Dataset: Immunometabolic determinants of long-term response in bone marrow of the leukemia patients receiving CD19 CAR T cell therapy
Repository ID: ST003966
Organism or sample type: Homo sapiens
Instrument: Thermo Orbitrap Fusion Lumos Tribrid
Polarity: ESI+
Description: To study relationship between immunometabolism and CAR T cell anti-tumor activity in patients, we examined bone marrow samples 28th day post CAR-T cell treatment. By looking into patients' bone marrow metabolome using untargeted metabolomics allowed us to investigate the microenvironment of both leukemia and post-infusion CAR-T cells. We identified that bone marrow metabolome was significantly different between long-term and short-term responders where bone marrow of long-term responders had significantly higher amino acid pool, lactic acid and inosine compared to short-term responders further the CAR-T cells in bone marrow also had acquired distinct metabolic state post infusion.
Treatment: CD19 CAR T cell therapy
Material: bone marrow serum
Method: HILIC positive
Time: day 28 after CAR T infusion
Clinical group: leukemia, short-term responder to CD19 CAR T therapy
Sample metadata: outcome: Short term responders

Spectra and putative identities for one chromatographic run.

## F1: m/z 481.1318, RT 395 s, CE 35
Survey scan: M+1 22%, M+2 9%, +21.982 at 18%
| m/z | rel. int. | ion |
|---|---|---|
| 325.0612 | 9 |  |
| 324.0589 | 5 |  |
| 278.0480 | 5 | C13H12NO4S+ |
| 277.0443 | 5 |  |
| 245.0684 | 6 |  |
| 244.0645 | 5 | C11H10N5S+ |
| 241.0390 | 5 |  |
| 211.0281 | 7 |  |
| 181.0175 | 4 | C6H5N4OS+ |
| 168.0304 | 13 |  |
| 167.0271 | 35 | C7H7N2OS+ |
| 156.0224 | 10 | C5H6N3OS+ |
| 152.0159 | 5 | C7H6NOS+ |
| 141.0196 | 6 |  |
| 140.9989 | 9 |  |
| 140.0162 | 14 | C6H6NOS+ |
| 139.0321 | 10 | C6H7N2S+ |
| 127.0151 | 4 |  |
| 126.0119 | 14 | C4H4N3S+ |
| 126.0072 | 5 |  |
| 125.0040 | 27 | C4H3N3S+• |
| 124.0213 | 5 | C6H6NS+ |
| 113.0246 | 3 |  |
| 112.0213 | 12 | C5H6NS+ |
| 107.0600 | 3 |  |
| 97.0104 | 3 |  |
| 87.0995 | 26 |  |
| 86.0962 | 100 | C5H12N+ |
Ion formula C19H25N6O5S2+; adduct and structure open. Class: Lactams. Confidence 1.00.
Candidates for C19H24N6O5S2 [M+H]+, with the chance of each: 0.30 CON=C(C(=O)NC1C(=O)N2C(C(=O)[O-])C(C[N+]3(C)CCCC3)=CSC12)c1csc(N)n1; 0.70 none of these

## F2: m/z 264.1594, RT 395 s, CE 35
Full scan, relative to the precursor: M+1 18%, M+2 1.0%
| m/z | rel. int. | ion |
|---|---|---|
| 264.1591 | 13 | C15H22NO3+ (precursor) |
| 177.0908 | 3 |  |
| 149.0958 | 100 | C10H13O+ loss of C5H9NO2 |
| 128.1066 | 27 | C7H14NO+ loss of C8H8O2 |
| 121.0644 | 25 | C8H9O+ loss of C7H13NO2 |
| 114.0910 | 2 |  |
| 109.0644 | 8 | C7H9O+ loss of C8H13NO2 |
| 88.0754 | 50 | C4H10NO+ loss of C11H12O2 |
| 70.0648 | 7 | C4H8N+ loss of C11H14O3 |
Ion formula C15H22NO3+; adduct and structure open. Confidence 1.00.

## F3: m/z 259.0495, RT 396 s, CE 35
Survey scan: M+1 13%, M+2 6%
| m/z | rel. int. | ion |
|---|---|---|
| 259.0487 | 4 | C8H11N4O4S+ (precursor) |
| 144.0222 | 55 | C4H6N3OS+ loss of C4H5NO3 |
| 140.9986 | 3 |  |
| 126.0116 | 100 | C4H4N3S+ loss of C4H7NO4 |
| 125.0038 | 25 | C4H3N3S+• |
| 116.0273 | 20 | C3H6N3S+ loss of C5H5NO4 |
| 99.0007 | 13 | C3H3N2S+ loss of C5H8N2O4 |
| 90.0005 | 3 |  |
| 74.0234 | 7 | C2H4NO2+ loss of C6H7N3O2S |
| 71.9899 | 6 | C2H2NS+ loss of C6H9N3O4 |
| 55.0288 | 5 | C2H3N2+ |
Ion C8H11N4O4S+, likely [M+H]+ of C8H10N4O4S; structure open. Confidence 0.95.
Candidates for C8H10N4O4S [M+H]+, with the chance of each: 0.20 CON=C(C(=O)NCC(=O)O)c1csc(N)n1 (in silico); 0.04 Nc1nc(C(C=O)=NOCC(N)C(=O)O)cs1; 0.76 none of these

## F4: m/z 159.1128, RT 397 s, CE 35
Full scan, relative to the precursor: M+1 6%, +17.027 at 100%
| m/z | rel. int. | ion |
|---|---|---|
| 159.1123 | 10 | C7H15N2O2+ (precursor) |
| 118.0858 | 4 | C5H12NO2+ loss of C2H3N |
| 113.1069 | 15 | C6H13N2+ loss of CH2O2 |
| 101.0593 | 2 |  |
| 85.0281 | 4 | C4H5O2+ loss of C3H10N2 |
| 72.0805 | 100 | C4H10N+ loss of C3H5NO2 |
| 59.0601 | 2 |  |
| 59.0489 | 5 | C3H7O+ loss of C4H8N2O |
| 55.0540 | 34 | C4H7+ loss of C3H8N2O2 |
| 42.0337 | 23 | C2H4N+ loss of C5H11NO2 |
Ion C7H15N2O2+, likely [M+H]+ of C7H14N2O2; structure open. Class: Carboxylic acids and derivatives. Confidence 0.98.
Candidates for C7H14N2O2 [M+H]+, with the chance of each: 0.22 C=C(N)NC(C(=O)O)C(C)C (in silico); 0.78 none of these

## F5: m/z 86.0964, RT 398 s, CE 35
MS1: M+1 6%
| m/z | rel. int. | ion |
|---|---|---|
| 86.0961 | 26 | C5H12N+ (precursor) |
| 44.0493 | 100 | C2H6N+ loss of C3H6 |
| 43.0541 | 43 | C3H7+ loss of C2H5N |
| 42.0336 | 16 | C2H4N+ loss of C3H8 |
| 41.0384 | 57 | C3H5+ loss of C2H7N |
Ion formula C5H12N+; adduct and structure open. May be an in-source fragment. Confidence 1.00.

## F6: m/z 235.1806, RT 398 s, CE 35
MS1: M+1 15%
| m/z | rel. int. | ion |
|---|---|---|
| 118.0858 | 29 |  |
| 86.0961 | 100 | C5H12N+ loss of C9H11NO |
| 58.0649 | 5 | C3H8N+ loss of C11H15NO |
Ion C14H23N2O+, likely [M+H]+ of C14H22N2O; structure open. Confidence 0.99.

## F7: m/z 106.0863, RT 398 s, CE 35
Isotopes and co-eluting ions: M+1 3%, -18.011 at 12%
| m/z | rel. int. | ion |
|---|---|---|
| 106.0859 | 47 | C4H12NO2+ (precursor) |
| 88.0753 | 72 | C4H10NO+ loss of H2O |
| 70.0648 | 100 | C4H8N+ loss of 2 H2O |
| 68.0492 | 2 |  |
| 45.0333 | 53 | C2H5O+ loss of C2H7NO |
| 44.0493 | 46 | C2H6N+ loss of C2H6O2 |
| 43.0540 | 2 | C3H7+ loss of CH5NO2 |
| 42.0336 | 38 | C2H4N+ loss of C2H8O2 |
| 41.0384 | 6 | C3H5+ loss of CH7NO2 |
C4H11NO2, seen as [M+H]+. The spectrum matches Diethanolamine, C(CO)NCCO (MSI level 2). Compound class: Organonitrogen compounds.

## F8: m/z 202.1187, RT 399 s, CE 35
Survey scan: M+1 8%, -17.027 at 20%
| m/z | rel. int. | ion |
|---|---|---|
| 202.1182 | 7 | C8H16N3O3+ (precursor) |
| 144.1015 | 13 | C7H14NO2+ loss of CH2N2O |
| 142.1586 | 9 |  |
| 114.0546 | 5 | C5H8NO2+ loss of C3H8N2O |
| 102.0909 | 11 | C5H12NO+ loss of C3H4N2O2 |
| 100.1117 | 10 | C6H14N+ loss of C2H2N2O3 |
| 88.0866 | 5 | C3H10N3+ loss of C5H6O3 |
| 88.0754 | 9 | C4H10NO+ loss of C4H6N2O2 |
| 85.0645 | 3 |  |
| 84.0806 | 2 |  |
| 82.0650 | 2 |  |
| 71.0601 | 100 | C3H7N2+ loss of C5H9NO3 |
| 71.0488 | 28 | C4H7O+ loss of C4H9N3O2 |
| 70.0648 | 82 | C4H8N+ loss of C4H8N2O3 |
| 69.0332 | 5 | C4H5O+ loss of C4H11N3O2 |
| 62.0599 | 5 | C2H8NO+ loss of C6H8N2O2 |
| 58.0648 | 5 | C3H8N+ loss of C5H8N2O3 |
| 57.0696 | 4 |  |
| 57.0445 | 4 |  |
| 53.0496 | 2 |  |
| 46.0649 | 13 | C2H8N+ loss of C6H8N2O3 |
| 44.0493 | 6 | C2H6N+ loss of C6H10N2O3 |
| 43.0541 | 5 | C3H7+ loss of C5H9N3O3 |
| 41.0384 | 6 | C3H5+ loss of C5H11N3O3 |
Ion C8H16N3O3+, likely [M+H]+ of C8H15N3O3; structure open. Class: Carboxylic acids and derivatives. Confidence 0.95.
Candidates for C8H15N3O3 [M+H]+, with the chance of each: 0.25 2-Oxo-5-(3,3-dimethylguanidine-1-yl)pentanoic acid, CN(C)C(N)=NCCCC(=O)C(=O)O; 0.25 5-(3,3'-dimethylguanidino)-2-oxopentanoate, CN=C(NC)NCCCC(=O)C(=O)O; 0.05 CN(C)NC=NCCCC(=O)C(=O)O; 0.45 none of these

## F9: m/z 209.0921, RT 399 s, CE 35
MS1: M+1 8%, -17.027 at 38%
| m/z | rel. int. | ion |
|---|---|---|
| 192.0649 | 6 | C10H10NO3+ loss of NH3 |
| 174.0545 | 8 | C10H8NO2+ loss of H2O + NH3 |
| 150.0546 | 7 | C8H8NO2+ loss of C2H5NO |
| 146.0595 | 26 | C9H8NO+ loss of CH5NO2 |
| 136.0753 | 15 | C8H10NO+ from *CC(=O)c1ccccc1N |
| 132.0439 | 9 | C8H6NO+ loss of C2H7NO2 |
| 122.0870 | 6 |  |
| 121.0838 | 3 |  |
| 120.0439 | 26 | C7H6NO+ from *C(=O)c1ccccc1N |
| 118.0647 | 27 | C8H8N+ loss of C2H5NO3 |
| 104.0491 | 6 | C7H6N+ loss of C3H7NO3 |
| 99.0072 | 8 | C4H3O3+ loss of C6H10N2 |
| 95.0488 | 5 |  |
| 94.0647 | 100 | C6H8N+ from *c1ccccc1N |
| 92.0492 | 5 | C6H6N+ from *c1ccccc1N |
| 91.0538 | 8 | C7H7+ loss of C3H6N2O3 |
| 81.0696 | 2 |  |
| 74.0233 | 33 | C2H4NO2+ loss of C8H9NO |
| 67.0541 | 3 |  |
| 46.0286 | 3 | CH4NO+ loss of C9H9NO2 |
| 45.0334 | 2 |  |
| 44.0493 | 3 | C2H6N+ loss of C8H7NO3 |
| 43.0176 | 6 | C2H3O+ loss of C8H10N2O2 |
Putatively Kynurenine (C10H12N2O3, [M+H]+): Nc1ccccc1C(=O)CC(N)C(=O)O. Compound class: Organic oxygen compounds / Organooxygen compounds.

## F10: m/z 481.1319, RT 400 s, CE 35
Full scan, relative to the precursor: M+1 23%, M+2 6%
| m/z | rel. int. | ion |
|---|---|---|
| 481.1307 | 3 | C19H25N6O5S2+ (precursor) |
| 396.0424 | 5 | C14H14N5O5S2+ loss of C5H11N |
| 324.0577 | 4 | C12H14N5O2S2+ loss of C7H11NO3 |
| 283.0312 | 3 |  |
| 241.0389 | 44 |  |
| 210.0203 | 6 |  |
| 209.0126 | 7 | C7H5N4O2S+ |
| 201.0439 | 18 |  |
| 197.0490 | 15 | C7H9N4OS+ |
| 167.0271 | 10 | C7H7N2OS+ |
| 166.0306 | 15 |  |
| 156.0226 | 3 | C5H6N3OS+ |
| 152.0164 | 55 | C7H6NOS+ |
| 144.0224 | 3 | C4H6N3OS+ |
| 140.9990 | 2 |  |
| 140.0680 | 3 |  |
| 140.0164 | 2 | C6H6NOS+ |
| 139.0323 | 3 | C6H7N2S+ |
| 126.0119 | 16 | C4H4N3S+ |
| 125.0041 | 10 | C4H3N3S+• |
| 124.0213 | 12 | C6H6NS+ |
| 112.0213 | 3 | C5H6NS+ |
| 97.0105 | 6 | C5H5S+ |
| 92.0494 | 6 |  |
| 86.0963 | 100 | C5H12N+ |
| 85.0105 | 9 | C4H5S+ |
| 84.0807 | 6 |  |
| 80.0493 | 4 | C5H6N+ |
Formula C19H25N6O5S2, ion [M]+. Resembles Cefepime (CON=C(C(=O)NC1C(=O)N2C(C(=O)O)=C(C[N+]3(C)CCCC3)CSC12)c1csc(N)n1) but not peak for peak; possibly an isomer.

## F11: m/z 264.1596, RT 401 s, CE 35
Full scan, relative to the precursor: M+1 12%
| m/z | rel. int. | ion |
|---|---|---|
| 264.1592 | 13 | C15H22NO3+ (precursor) |
| 177.0908 | 3 |  |
| 149.0958 | 100 | C10H13O+ loss of C5H9NO2 |
| 128.1066 | 27 | C7H14NO+ loss of C8H8O2 |
| 121.0645 | 28 | C8H9O+ loss of C7H13NO2 |
| 109.0644 | 7 | C7H9O+ loss of C8H13NO2 |
| 88.0754 | 53 | C4H10NO+ loss of C11H12O2 |
| 70.0648 | 9 | C4H8N+ loss of C11H14O3 |
Ion formula C15H22NO3+; adduct and structure open. Class: Organooxygen compounds. Confidence 1.00.

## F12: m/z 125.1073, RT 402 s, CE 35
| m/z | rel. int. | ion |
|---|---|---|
| 125.1069 | 100 | C7H13N2+ (precursor) |
| 123.0520 | 3 |  |
| 110.0834 | 21 |  |
| 109.0756 | 24 | C6H9N2+ loss of CH4 |
| 107.0600 | 6 |  |
| 96.0680 | 5 |  |
| 95.0600 | 12 | C5H7N2+ loss of C2H6 |
| 84.0440 | 3 |  |
| 83.0601 | 4 | C4H7N2+ loss of C3H6 |
| 82.0738 | 3 |  |
| 82.0520 | 3 |  |
| 81.9383 | 3 |  |
| 69.0444 | 55 | C3H5N2+ loss of C4H8 |
| 57.0696 | 26 | C4H9+ loss of C3H4N2 |
| 42.0337 | 10 | C2H4N+ loss of C5H9N |
| 41.0384 | 6 | C3H5+ loss of C4H8N2 |
Ion formula C7H13N2+; adduct and structure open. Class: Azoles. Confidence 1.00.

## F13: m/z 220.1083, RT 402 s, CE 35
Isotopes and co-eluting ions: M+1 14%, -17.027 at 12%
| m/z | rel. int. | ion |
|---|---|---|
| 220.1074 | 29 | C11H14N3O2+ (precursor) |
| 203.0809 | 37 | C11H11N2O2+ loss of NH3 |
| 198.0214 | 4 |  |
| 185.0705 | 28 | C11H9N2O+ loss of H2O + NH3 |
| 177.1380 | 14 |  |
| 174.1021 | 12 | C10H12N3+ loss of CH2O2 |
| 157.0756 | 100 | C10H9N2+ loss of CH5NO2 |
| 149.0955 | 12 | C10H13O+ loss of CHN3O |
| 145.0758 | 19 | C9H9N2+ loss of C2H5NO2 |
| 136.1115 | 14 | C9H14N+ loss of C2N2O2 |
| 134.0964 | 5 | C9H12N+ loss of C2H2N2O2 |
| 133.0755 | 6 | C8H9N2+ loss of C3H5NO2 |
| 132.0804 | 5 | C9H10N+ loss of C2H4N2O2 |
| 130.0647 | 97 | C9H8N+ loss of C2H6N2O2 |
| 121.0644 | 7 | C8H9O+ loss of C3H5N3O |
| 85.0280 | 5 | C4H5O2+ loss of C7H9N3 |
| 72.0440 | 13 | C3H6NO+ loss of C8H8N2O |
| 51.0427 | 4 |  |
| 45.0446 | 4 |  |
Ion C11H14N3O2+, likely [M+H]+ of C11H13N3O2; structure open. Confidence 0.97.

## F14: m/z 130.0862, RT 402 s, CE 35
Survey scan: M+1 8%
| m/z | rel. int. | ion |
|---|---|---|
| 130.0858 | 5 | C6H12NO2+ (precursor) |
| 84.0805 | 100 | C5H10N+ loss of CH2O2 |
| 70.0648 | 11 | C4H8N+ loss of C2H4O2 |
| 67.0539 | 4 |  |
| 57.0696 | 4 |  |
| 42.0336 | 2 |  |
Ion C6H12NO2+, likely [M+H]+ of C6H11NO2; structure open. Class: Carboxylic acids and derivatives. Confidence 0.97.
Candidates for C6H11NO2 [M+H]+, with the chance of each: 0.39 Pipecolic acid, O=C(O)C1CCCCN1; 0.61 none of these

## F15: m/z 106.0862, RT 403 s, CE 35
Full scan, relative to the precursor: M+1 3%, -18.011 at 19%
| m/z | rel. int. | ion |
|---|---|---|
| 106.0858 | 52 | C4H12NO2+ (precursor) |
| 88.0753 | 79 | C4H10NO+ loss of H2O |
| 70.0648 | 100 | C4H8N+ loss of 2 H2O |
| 68.0492 | 4 |  |
| 58.0649 | 2 |  |
| 45.0333 | 63 | C2H5O+ loss of C2H7NO |
| 44.0493 | 55 | C2H6N+ loss of C2H6O2 |
| 43.0541 | 2 | C3H7+ loss of CH5NO2 |
| 42.0336 | 42 | C2H4N+ loss of C2H8O2 |
| 41.0384 | 5 | C3H5+ loss of CH7NO2 |
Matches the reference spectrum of Diethanolamine. Formula C4H11NO2, ion [M+H]+, structure OCCNCCO.

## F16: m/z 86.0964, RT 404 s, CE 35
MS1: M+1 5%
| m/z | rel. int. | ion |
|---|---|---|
| 86.0961 | 61 | C5H12N+ (precursor) |
| 71.0727 | 4 |  |
| 70.0648 | 3 |  |
| 69.0696 | 22 | C5H9+ loss of NH3 |
| 58.0649 | 5 | C3H8N+ loss of C2H4 |
| 57.0570 | 26 |  |
| 56.0492 | 24 | C3H6N+ loss of C2H6 |
| 44.0493 | 100 | C2H6N+ loss of C3H6 |
| 43.0540 | 9 | C3H7+ loss of C2H5N |
| 42.0336 | 14 | C2H4N+ loss of C3H8 |
| 41.0384 | 39 | C3H5+ loss of C2H7N |
Ion formula C5H12N+; adduct and structure open. May be an in-source fragment. Confidence 1.00.

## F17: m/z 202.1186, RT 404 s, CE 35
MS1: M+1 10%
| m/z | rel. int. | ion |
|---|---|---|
| 202.1181 | 10 | C8H16N3O3+ (precursor) |
| 158.1285 | 4 | C7H16N3O+ loss of CO2 |
| 142.1586 | 9 |  |
| 115.0386 | 4 | C5H7O3+ loss of C3H9N3 |
| 114.0544 | 2 | C5H8NO2+ loss of C3H8N2O |
| 102.0910 | 13 |  |
| 100.1117 | 10 |  |
| 88.0866 | 7 | C3H10N3+ loss of C5H6O3 |
| 88.0753 | 9 |  |
| 86.0599 | 3 | C4H8NO+ loss of C4H8N2O2 |
| 84.0804 | 3 |  |
| 71.0601 | 100 | C3H7N2+ loss of C5H9NO3 |
| 71.0489 | 29 |  |
| 70.0648 | 93 | C4H8N+ loss of C4H8N2O3 |
| 69.0333 | 3 | C4H5O+ loss of C4H11N3O2 |
| 62.0598 | 5 |  |
| 58.0649 | 4 |  |
| 46.0649 | 40 |  |
| 44.0493 | 7 |  |
| 43.0541 | 8 |  |
| 41.0384 | 6 |  |
Tentative: 2-Oxo-5-(3,3-dimethylguanidine-1-yl)pentanoic acid (C8H15N3O3, [M+H]+), CN(C)C(=N)NCCCC(=O)C(=O)O, or a close isomer.

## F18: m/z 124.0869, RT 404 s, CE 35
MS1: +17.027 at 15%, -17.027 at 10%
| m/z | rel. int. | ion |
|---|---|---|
| 124.0865 | 79 | C6H10N3+ (precursor) |
| 107.0600 | 4 |  |
| 83.0600 | 34 | C4H7N2+ loss of C2H3N |
| 66.0333 | 5 | C4H4N+ loss of C2H6N2 |
| 65.9052 | 3 |  |
| 51.9428 | 3 |  |
| 42.0337 | 100 | C2H4N+ loss of C4H6N2 |
Ion formula C6H10N3+; adduct and structure open. Confidence 0.98.

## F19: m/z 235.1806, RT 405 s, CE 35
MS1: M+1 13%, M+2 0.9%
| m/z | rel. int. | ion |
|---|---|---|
| 86.0961 | 100 | C5H12N+ loss of C9H11NO |
| 58.0649 | 4 | C3H8N+ loss of C11H15NO |
Ion C14H23N2O+, likely [M+H]+ of C14H22N2O; structure open. Confidence 0.99.

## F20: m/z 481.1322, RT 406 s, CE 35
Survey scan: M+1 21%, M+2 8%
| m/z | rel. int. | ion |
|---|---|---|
| 397.0445 | 4 |  |
| 325.0600 | 12 | C12H13N4O5S+ loss of C7H12N2S |
| 324.0577 | 7 | C12H14N5O2S2+ loss of C7H11NO3 |
| 278.0471 | 4 |  |
| 278.0234 | 4 |  |
| 245.0676 | 5 |  |
| 244.0642 | 4 |  |
| 241.0385 | 4 |  |
| 211.0278 | 6 |  |
| 181.0173 | 5 | C6H5N4OS+ |
| 168.0301 | 17 |  |
| 167.0268 | 40 | C7H7N2OS+ |
| 156.0221 | 11 | C5H6N3OS+ |
| 152.0154 | 4 |  |
| 141.0194 | 5 |  |
| 140.9987 | 9 |  |
| 140.0353 | 4 |  |
| 140.0160 | 17 | C6H6NOS+ |
| 139.0320 | 14 | C6H7N2S+ |
| 126.0116 | 15 | C4H4N3S+ |
| 126.0072 | 5 |  |
| 125.0038 | 31 | C4H3N3S+• |
| 113.0245 | 4 |  |
| 112.0211 | 17 | C5H6NS+ |
| 107.0600 | 5 | C6H7N2+ |
| 97.0102 | 4 |  |
| 87.0994 | 28 |  |
| 86.0961 | 100 | C5H12N+ |
Ion formula C19H25N6O5S2+; adduct and structure open. Confidence 1.00.
Candidates for C19H24N6O5S2 [M+H]+, with the chance of each: 0.30 CON=C(C(=O)NC1C(=O)N2C(C(=O)[O-])C(C[N+]3(C)CCCC3)=CSC12)c1csc(N)n1; 0.70 none of these

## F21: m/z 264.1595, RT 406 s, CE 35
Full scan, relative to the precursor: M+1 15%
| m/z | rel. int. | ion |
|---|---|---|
| 264.1591 | 14 | C15H22NO3+ (precursor) |
| 177.0907 | 3 |  |
| 149.0957 | 100 | C10H13O+ loss of C5H9NO2 |
| 128.1066 | 26 | C7H14NO+ loss of C8H8O2 |
| 121.0644 | 27 | C8H9O+ loss of C7H13NO2 |
| 109.0644 | 6 | C7H9O+ loss of C8H13NO2 |
| 91.0539 | 2 |  |
| 88.0754 | 52 | C4H10NO+ loss of C11H12O2 |
| 70.0648 | 7 | C4H8N+ loss of C11H14O3 |
Ion formula C15H22NO3+; adduct and structure open. Class: Organooxygen compounds. Confidence 1.00.

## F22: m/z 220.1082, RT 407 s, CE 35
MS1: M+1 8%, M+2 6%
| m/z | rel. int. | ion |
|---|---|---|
| 220.1077 | 25 | C11H14N3O2+ (precursor) |
| 203.0809 | 37 | C11H11N2O2+ loss of NH3 |
| 185.0704 | 18 | C11H9N2O+ loss of H2O + NH3 |
| 177.1384 | 9 |  |
| 174.1021 | 22 | C10H12N3+ loss of CH2O2 |
| 157.0755 | 100 | C10H9N2+ loss of CH5NO2 |
| 149.0957 | 13 | C10H13O+ loss of CHN3O |
| 145.0757 | 15 | C9H9N2+ loss of C2H5NO2 |
| 138.8983 | 4 |  |
| 136.1119 | 6 | C9H14N+ loss of C2N2O2 |
| 133.0757 | 9 | C8H9N2+ loss of C3H5NO2 |
| 131.0605 | 5 | C8H7N2+ loss of C3H7NO2 |
| 130.0647 | 97 | C9H8N+ loss of C2H6N2O2 |
| 121.0644 | 7 | C8H9O+ loss of C3H5N3O |
| 116.0570 | 4 |  |
| 108.0567 | 4 |  |
| 89.0342 | 8 | C2H5N2O2+ loss of C9H9N |
| 72.0442 | 9 | C3H6NO+ loss of C8H8N2O |
| 45.0446 | 9 |  |
Ion C11H14N3O2+, likely [M+H]+ of C11H13N3O2; structure open. Confidence 0.97.
